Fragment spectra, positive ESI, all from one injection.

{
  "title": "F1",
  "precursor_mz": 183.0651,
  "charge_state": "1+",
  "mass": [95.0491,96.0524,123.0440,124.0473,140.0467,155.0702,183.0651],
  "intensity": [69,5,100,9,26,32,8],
  "ann": ["C6H7O+ (loss of C3H4O3)","","C7H7O2+ (loss of C2H4O2)","","C7H8O3+•","C8H11O3+ (loss of CO)","precursor"]
}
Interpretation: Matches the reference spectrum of Syringaldehyde. Formula C9H10O4, ion [M+H]+, structure COc1cc(C=O)cc(OC)c1O. Retention time: 133 s.

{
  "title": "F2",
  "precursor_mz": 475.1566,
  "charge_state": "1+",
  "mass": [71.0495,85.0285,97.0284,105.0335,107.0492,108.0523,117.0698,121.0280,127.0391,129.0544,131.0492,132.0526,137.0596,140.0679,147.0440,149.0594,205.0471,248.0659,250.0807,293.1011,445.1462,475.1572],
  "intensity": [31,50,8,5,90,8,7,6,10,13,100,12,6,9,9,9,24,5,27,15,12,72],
  "ann": ["C4H7O+","C4H5O2+","C5H5O2+","C7H5O+","C7H7O+","","C9H9+","C7H5O2+","C6H7O3+","C6H9O3+","C9H7O+","","C8H9O2+","","C9H7O2+","C9H9O2+","C9H10NaO4+","","C11H15NaO5+•","","C21H26NaO9+ (loss of CH2O)","precursor"]
}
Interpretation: Likely formula C22H28O10 ([M+Na]+, ion C22H28NaO10+). Confidence 0.97. Retention time: 144 s.

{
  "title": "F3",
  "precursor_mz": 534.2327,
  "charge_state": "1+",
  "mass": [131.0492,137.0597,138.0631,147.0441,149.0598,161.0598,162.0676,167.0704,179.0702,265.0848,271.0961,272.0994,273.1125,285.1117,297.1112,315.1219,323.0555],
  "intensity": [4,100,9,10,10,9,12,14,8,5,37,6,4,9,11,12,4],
  "ann": ["C9H7O+","C8H9O2+","","C9H7O2+","C9H9O2+","C10H9O2+","C10H10O2+•","C9H11O3+","C10H11O3+","C17H13O3+","C16H15O4+","","C16H17O4+","C17H17O4+","C18H17O4+","C18H19O5+",""]
}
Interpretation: Likely formula C27H32O10 ([M+NH4]+, ion C27H36NO10+). Likely class: Dibenzylbutane lignans. Confidence 0.98. Retention time: 130 s.
Possible structures for C27H32O10 [M+NH4]+ (probability): COc1cc(C(O)C(CO)Oc2ccc(C(O)C(CO)c3ccc(O)c(OC)c3)cc2OC)ccc1O (0.44); COc1cc(C(O)C(CO)Oc2ccc(C(O)C(CO)Oc3ccccc3OC)cc2OC)ccc1O (0.06); something else (0.50)

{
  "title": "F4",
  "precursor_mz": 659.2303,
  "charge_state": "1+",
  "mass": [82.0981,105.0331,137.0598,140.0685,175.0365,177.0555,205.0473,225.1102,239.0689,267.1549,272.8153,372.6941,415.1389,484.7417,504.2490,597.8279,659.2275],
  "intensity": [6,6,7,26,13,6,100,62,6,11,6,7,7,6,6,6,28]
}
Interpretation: Not annotated. Retention time: 127 s.

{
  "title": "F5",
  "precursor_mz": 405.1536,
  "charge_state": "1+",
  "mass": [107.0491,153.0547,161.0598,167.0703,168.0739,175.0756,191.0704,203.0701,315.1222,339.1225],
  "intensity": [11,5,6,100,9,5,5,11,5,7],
  "ann": ["C7H7O+","C8H9O3+","C10H9O2+","C9H11O3+","","C11H11O2+","C11H11O3+","C12H11O3+","C18H19O5+ (loss of C3H6O3)","C20H19O5+ (loss of CH6O3)"]
}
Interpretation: Composition C21H25O8+; not identified further. Confidence 1.00. Retention time: 128 s.

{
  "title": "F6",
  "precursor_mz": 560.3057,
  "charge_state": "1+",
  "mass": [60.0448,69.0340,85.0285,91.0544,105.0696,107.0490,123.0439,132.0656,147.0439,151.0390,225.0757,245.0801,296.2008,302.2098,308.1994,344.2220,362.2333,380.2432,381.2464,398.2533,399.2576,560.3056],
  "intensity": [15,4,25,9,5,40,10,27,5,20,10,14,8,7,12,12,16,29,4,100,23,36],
  "ann": ["C2H6NO+","C4H5O+","C4H5O2+","C7H7+","C8H9+","C7H7O+","C7H7O2+","C5H10NO3+","C9H7O2+","C8H7O3+","C11H13O5+","C14H13O4+","C20H26NO+","C19H28NO2+","C18H28O4+•","","C21H32NO4+","C21H34NO5+","","C21H36NO6+","","precursor"]
}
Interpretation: Likely formula C27H45NO11 ([M+H]+, ion C27H46NO11+). Confidence 0.95. Retention time: 137 s.

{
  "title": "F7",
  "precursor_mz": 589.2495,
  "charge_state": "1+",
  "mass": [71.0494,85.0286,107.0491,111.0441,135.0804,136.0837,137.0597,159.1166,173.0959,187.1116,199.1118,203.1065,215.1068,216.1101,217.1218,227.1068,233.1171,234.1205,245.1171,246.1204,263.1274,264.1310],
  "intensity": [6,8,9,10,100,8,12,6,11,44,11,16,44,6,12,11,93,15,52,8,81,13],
  "ann": ["C4H7O+","C4H5O2+","C7H7O+","C6H7O2+","C9H11O+","","C8H9O2+","C12H15+","C12H13O+","C13H15O+","C14H15O+","C13H15O2+","C14H15O2+","","C14H17O2+","C15H15O2+","C14H17O3+","","C15H17O3+","","C15H19O4+",""]
}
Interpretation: Likely formula C27H40O14 ([M+H]+, ion C27H41O14+). Confidence 0.99. Retention time: 143 s.

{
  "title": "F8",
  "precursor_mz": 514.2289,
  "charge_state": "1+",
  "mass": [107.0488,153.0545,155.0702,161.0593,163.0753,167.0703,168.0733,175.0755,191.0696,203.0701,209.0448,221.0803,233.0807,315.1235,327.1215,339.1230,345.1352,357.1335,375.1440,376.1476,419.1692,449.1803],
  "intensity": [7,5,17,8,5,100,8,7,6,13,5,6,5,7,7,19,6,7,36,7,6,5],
  "ann": ["C7H7O+","C8H9O3+","C8H11O3+","C10H9O2+","C10H11O2+","C9H11O3+","","C11H11O2+","C11H11O3+","C12H11O3+","C10H9O5+","C12H13O4+","C13H13O4+","","","","","","","","C22H27O8+ (loss of C2H9NO3)","C23H29O9+ (loss of CH7NO2)"]
}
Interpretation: Likely formula C24H32O11 ([M+NH4]+, ion C24H36NO11+). Confidence 0.99. Retention time: 129 s.

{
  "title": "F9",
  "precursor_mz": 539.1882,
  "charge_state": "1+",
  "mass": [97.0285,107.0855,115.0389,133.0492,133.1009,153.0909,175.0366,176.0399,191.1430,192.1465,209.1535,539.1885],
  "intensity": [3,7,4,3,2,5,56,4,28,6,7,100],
  "ann": ["C5H5O2+","C8H11+","C5H7O3+","C5H9O4+","C10H13+","C9H13O2+","C8H8NaO3+","","C13H19O+","","C13H21O2+","precursor"]
}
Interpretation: Likely formula C27H32O10 ([M+Na]+, ion C27H32NaO10+). Confidence 0.92. Retention time: 130 s.

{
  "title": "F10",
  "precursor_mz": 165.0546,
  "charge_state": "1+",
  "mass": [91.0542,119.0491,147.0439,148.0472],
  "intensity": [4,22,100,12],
  "ann": ["C7H7+ (loss of C2H2O3)","C8H7O+ (loss of CH2O2)","C9H7O2+ (loss of H2O)",""]
}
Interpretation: Composition C9H9O3+; not identified further. Confidence 1.00. Retention time: 130 s.

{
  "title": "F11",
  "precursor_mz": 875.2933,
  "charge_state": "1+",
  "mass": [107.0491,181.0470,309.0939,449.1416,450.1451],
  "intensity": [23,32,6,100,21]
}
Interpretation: Unknown. Retention time: 138 s.

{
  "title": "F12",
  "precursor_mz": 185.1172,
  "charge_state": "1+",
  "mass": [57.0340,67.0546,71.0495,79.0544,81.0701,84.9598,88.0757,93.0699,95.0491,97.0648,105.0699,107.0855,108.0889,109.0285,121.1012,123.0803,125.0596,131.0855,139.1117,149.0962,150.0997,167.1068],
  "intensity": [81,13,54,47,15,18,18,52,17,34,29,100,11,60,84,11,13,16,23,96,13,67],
  "ann": ["C3H5O+","C5H7+","C4H7O+","C6H7+","C6H9+","","","C7H9+ (loss of C3H8O3)","C6H7O+ (loss of C4H10O2)","C6H9O+ (loss of C4H8O2)","C8H9+ (loss of C2H8O3)","C8H11+ (loss of C2H6O3)","","","C9H13+ (loss of CH2O2 + H2O)","C8H11O+ (loss of C2H6O2)","C7H9O2+ (loss of C3H8O)","C10H11+ (loss of 3 H2O)","C9H15O+ (loss of CH2O2)","C10H13O+ (loss of 2 H2O)","","C10H15O2+ (loss of H2O)"]
}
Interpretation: Likely formula C10H16O3 ([M+H]+, ion C10H17O3+). Confidence 0.80. Retention time: 127 s.

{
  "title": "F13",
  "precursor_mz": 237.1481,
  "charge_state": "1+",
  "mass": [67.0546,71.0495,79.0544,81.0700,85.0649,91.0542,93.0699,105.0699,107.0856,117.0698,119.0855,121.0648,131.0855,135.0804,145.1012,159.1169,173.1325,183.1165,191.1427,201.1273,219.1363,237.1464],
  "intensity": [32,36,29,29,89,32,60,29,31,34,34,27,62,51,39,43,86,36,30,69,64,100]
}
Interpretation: Not annotated. Retention time: 136 s.

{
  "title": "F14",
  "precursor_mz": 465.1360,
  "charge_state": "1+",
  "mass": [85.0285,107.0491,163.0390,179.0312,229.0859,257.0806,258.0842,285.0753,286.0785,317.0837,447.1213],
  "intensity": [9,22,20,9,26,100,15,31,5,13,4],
  "ann": ["C4H5O2+","C7H7O+","C9H7O3+","","C14H13O3+","C15H13O4+","","C16H13O5+","","",""]
}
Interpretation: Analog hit: Hovetrichoside C | O=C1c2c(OC3OC(CO)C(O)C(O)C3O)cc(O)cc2OC1(O)Cc1ccc(O)cc1 | [M+H]+ | delta +14.0157 | +CH2. So [M+H]+ of C22H24O11. Probably one more CH2 (methylated form or homolog); the site is not known. Treat the relationship as a lead only. Retention time: 143 s.

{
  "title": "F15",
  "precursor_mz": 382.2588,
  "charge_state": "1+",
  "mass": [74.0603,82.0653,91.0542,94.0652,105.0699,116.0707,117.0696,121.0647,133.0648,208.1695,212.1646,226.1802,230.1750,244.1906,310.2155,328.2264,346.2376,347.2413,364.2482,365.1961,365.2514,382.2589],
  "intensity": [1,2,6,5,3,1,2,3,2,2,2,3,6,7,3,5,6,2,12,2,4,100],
  "ann": ["C3H8NO+","C5H8N+","C7H7+","C6H8N+","C8H9+","C5H10NO2+","C9H9+","C8H9O+","C9H9O+","C13H22NO+","C12H22NO2+","C13H24NO2+","C12H24NO3+","C13H26NO3+","C21H28NO+ (loss of H8O4)","C21H30NO2+ (loss of 3 H2O)","C21H32NO3+ (loss of 2 H2O)","","C21H34NO4+ (loss of H2O)","","","precursor"]
}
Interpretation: Composition C21H36NO5+; not identified further. Confidence 1.00. Retention time: 132 s.

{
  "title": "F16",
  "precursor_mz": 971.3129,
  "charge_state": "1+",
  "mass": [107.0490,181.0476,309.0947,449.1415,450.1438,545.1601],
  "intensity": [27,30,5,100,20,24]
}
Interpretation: No annotation. Retention time: 139 s.

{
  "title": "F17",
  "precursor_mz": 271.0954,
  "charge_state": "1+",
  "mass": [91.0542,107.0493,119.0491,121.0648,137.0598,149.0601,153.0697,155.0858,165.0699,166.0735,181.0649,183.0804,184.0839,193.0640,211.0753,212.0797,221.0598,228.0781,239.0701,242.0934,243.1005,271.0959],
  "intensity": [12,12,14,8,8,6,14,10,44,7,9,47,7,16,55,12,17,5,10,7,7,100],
  "ann": ["C7H7+","C7H7O+","C8H7O+","C8H9O+","C8H9O2+","C9H9O2+","C12H9+","C12H11+","C13H9+","","C13H9O+ (loss of C3H6O3)","C13H11O+ (loss of C3H4O3)","","C14H9O+ (loss of C2H6O3)","C14H11O2+ (loss of C2H4O2)","","C15H9O2+ (loss of CH6O2)","C14H12O3+•","C15H11O3+ (loss of CH4O)","C15H14O3+•","C15H15O3+ (loss of CO)","precursor"]
}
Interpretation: Composition C16H15O4+; not identified further. Confidence 1.00. Retention time: 145 s.

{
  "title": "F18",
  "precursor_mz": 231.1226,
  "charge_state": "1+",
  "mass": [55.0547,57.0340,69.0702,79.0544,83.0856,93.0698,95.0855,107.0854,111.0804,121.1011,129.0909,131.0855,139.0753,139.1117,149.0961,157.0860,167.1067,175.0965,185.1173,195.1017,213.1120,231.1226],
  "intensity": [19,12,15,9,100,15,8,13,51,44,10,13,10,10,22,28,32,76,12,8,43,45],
  "ann": ["C4H7+","","C5H9+","C6H7+","C6H11+","C7H9+","C7H11+","","C7H11O+","","C7H13O2+","","C8H11O2+ (loss of C3H8O3)","C9H15O+ (loss of C2H4O4)","C10H13O+ (loss of CH6O4)","C8H13O3+ (loss of C3H6O2)","C10H15O2+ (loss of CH2O2 + H2O)","C8H15O4+ (loss of C3H4O)","C10H17O3+ (loss of CH2O2)","C11H15O3+ (loss of 2 H2O)","C11H17O4+ (loss of H2O)","precursor"]
}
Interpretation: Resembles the [M+H]+ spectrum of Suberyl glycine (O=C(O)CCCCCCC(=O)NCC(=O)O, m/z 232.1179); the precursor differs by +CH -N. Ion C11H19O5+, neutral C11H18O5. The scaffold is a hypothesis. Retention time: 133 s.

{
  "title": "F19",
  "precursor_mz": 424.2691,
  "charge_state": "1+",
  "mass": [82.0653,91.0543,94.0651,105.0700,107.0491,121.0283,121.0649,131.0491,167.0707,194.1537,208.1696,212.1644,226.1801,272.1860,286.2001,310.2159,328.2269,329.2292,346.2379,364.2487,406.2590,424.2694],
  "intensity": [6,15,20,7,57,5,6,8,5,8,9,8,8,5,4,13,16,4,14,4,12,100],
  "ann": ["C5H8N+","C7H7+","C6H8N+","C8H9+","C7H7O+","C7H5O2+","C8H9O+","C9H7O+","C9H11O3+","C12H20NO+","C13H22NO+","C12H22NO2+","C13H24NO2+","C14H26NO4+","C15H28NO4+","C21H28NO+","C21H30NO2+ (loss of C2H8O4)","","C21H32NO3+ (loss of C2H6O3)","C21H34NO4+ (loss of C2H4O2)","C23H36NO5+ (loss of H2O)","precursor"]
}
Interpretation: Composition C23H38NO6+; not identified further. Confidence 1.00. Retention time: 145 s.

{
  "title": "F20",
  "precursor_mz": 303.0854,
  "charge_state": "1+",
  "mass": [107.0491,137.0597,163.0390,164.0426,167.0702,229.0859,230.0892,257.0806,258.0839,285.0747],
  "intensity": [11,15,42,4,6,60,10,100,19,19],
  "ann": ["C7H7O+","C8H9O2+","C9H7O3+","","C9H11O3+","C14H13O3+ (loss of C2H2O3)","","C15H13O4+ (loss of CH2O2)","","C16H13O5+ (loss of H2O)"]
}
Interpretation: Likely formula C16H14O6 ([M+H]+, ion C16H15O6+). Confidence 0.99. Retention time: 143 s.

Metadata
Source: Mus musculus
Acquired on: Q Exactive
Study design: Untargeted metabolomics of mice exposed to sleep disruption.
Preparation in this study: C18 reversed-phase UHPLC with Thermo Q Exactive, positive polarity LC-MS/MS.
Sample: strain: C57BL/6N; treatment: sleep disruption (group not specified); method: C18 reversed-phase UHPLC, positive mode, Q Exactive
Data set: ONR MouseStudy
Repository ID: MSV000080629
